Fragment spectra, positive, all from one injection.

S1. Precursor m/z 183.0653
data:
- {peak_mz: 183.0653, h: 34, assignment: "C9H11O4+ precursor"}
- {peak_mz: 155.9747, h: 71}
- {peak_mz: 155.0701, h: 370, assignment: "C8H11O3+ loss of CO"}
- {peak_mz: 141.0546, h: 377, assignment: "C7H9O3+ loss of C2H2O"}
- {peak_mz: 140.0467, h: 258, assignment: "C7H8O3+•"}
- {peak_mz: 132.9590, h: 31}
- {peak_mz: 123.0441, h: 414, assignment: "C7H7O2+ loss of C2H4O2"}
- {peak_mz: 113.9639, h: 107}
- {peak_mz: 95.0495, h: 999, assignment: "C6H7O+ loss of C3H4O3"}
Call: [M+H]+, C9H10O4, COc1cc(C=O)cc(O)c1OC, 3,4-Dimethoxy-5-hydroxybenzaldehyde [level 2]. Class: Phenols. Elutes at 133 s.

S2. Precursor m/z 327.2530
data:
- {peak_mz: 133.1013, h: 341, assignment: "C10H13+ loss of C9H22O4"}
- {peak_mz: 123.1169, h: 234, assignment: "C9H15+"}
- {peak_mz: 121.1016, h: 254, assignment: "C9H13+"}
- {peak_mz: 109.1015, h: 483, assignment: "C8H13+"}
- {peak_mz: 97.1015, h: 520, assignment: "C7H13+"}
- {peak_mz: 95.0859, h: 890, assignment: "C7H11+"}
- {peak_mz: 93.0704, h: 233, assignment: "C7H9+"}
- {peak_mz: 83.0860, h: 809, assignment: "C6H11+"}
- {peak_mz: 81.0704, h: 743, assignment: "C6H9+"}
- {peak_mz: 71.0861, h: 256, assignment: "C5H11+"}
- {peak_mz: 69.0705, h: 999, assignment: "C5H9+"}
- {peak_mz: 67.0548, h: 377, assignment: "C5H7+"}
- {peak_mz: 57.0706, h: 412, assignment: "C4H9+"}
- {peak_mz: 55.0550, h: 372, assignment: "C4H7+"}
Call: Tentative: Neodihydroprotolichesterinic acid (C19H34O4, [M+H]+), CC1C(=O)OC(CCCCCCCCCC(C)(C)C)C1C(=O)O, or a close isomer. Alternative with the same formula: Avocadyne Acetate (C#CCCCCCCCCCCCC(O)CC(O)COC(C)=O). Elutes at 346 s.

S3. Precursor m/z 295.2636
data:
- {peak_mz: 245.2267, h: 457, assignment: "C18H29+ loss of CH6O2"}
- {peak_mz: 133.1014, h: 511, assignment: "C10H13+ loss of C9H22O2"}
- {peak_mz: 121.1015, h: 429, assignment: "C9H13+ loss of C10H22O2"}
- {peak_mz: 109.1016, h: 659, assignment: "C8H13+ loss of C11H22O2"}
- {peak_mz: 107.0860, h: 393, assignment: "C8H11+ loss of C11H24O2"}
- {peak_mz: 97.1017, h: 670, assignment: "C7H13+ loss of C12H22O2"}
- {peak_mz: 95.0861, h: 934, assignment: "C7H11+"}
- {peak_mz: 93.0704, h: 424, assignment: "C7H9+"}
- {peak_mz: 83.0862, h: 843, assignment: "C6H11+"}
- {peak_mz: 81.0705, h: 946, assignment: "C6H9+"}
- {peak_mz: 69.0706, h: 999, assignment: "C5H9+"}
- {peak_mz: 67.0550, h: 563, assignment: "C5H7+"}
- {peak_mz: 57.0707, h: 444, assignment: "C4H9+"}
- {peak_mz: 55.0550, h: 392, assignment: "C4H7+"}
Call: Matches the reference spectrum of FA 18:1;O methyl ester: C19H36O3, ion [M+H-H2O]+. Compound class: fatty acid ester. Elutes at 461 s.

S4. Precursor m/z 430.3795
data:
- {peak_mz: 430.3806, h: 60, assignment: "C29H50O2+ precursor"}
- {peak_mz: 311.2947, h: 93}
- {peak_mz: 205.1221, h: 102, assignment: "C13H17O2+"}
- {peak_mz: 191.1065, h: 38}
- {peak_mz: 177.0904, h: 42}
- {peak_mz: 167.0702, h: 72}
- {peak_mz: 166.0943, h: 84}
- {peak_mz: 165.0909, h: 999, assignment: "C10H13O2+"}
- {peak_mz: 164.0831, h: 275}
- {peak_mz: 163.1115, h: 38, assignment: "C11H15O+"}
- {peak_mz: 151.0753, h: 46}
- {peak_mz: 81.0703, h: 48}
- {peak_mz: 71.0861, h: 62}
- {peak_mz: 57.0706, h: 88}
Call: C29H50O2, [M]+: alpha-Tocopherol or an isomer (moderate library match). Cc1c(C)c2c(c(C)c1O)CCC(C)(CCCC(C)CCCC(C)CCCC(C)C)O2 Branching and double-bond position are not determined by this spectrum. Compound class: Prenol lipids. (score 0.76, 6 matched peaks). Elutes at 631 s.

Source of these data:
Species: Euphorbiaceae
Acquired on: Q-Exactive Plus
Preparation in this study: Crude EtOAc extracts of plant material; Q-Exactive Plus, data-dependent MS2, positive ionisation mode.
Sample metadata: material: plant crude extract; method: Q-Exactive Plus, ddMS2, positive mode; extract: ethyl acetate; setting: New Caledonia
Project: New Caledonian Euphorbiaceae part1
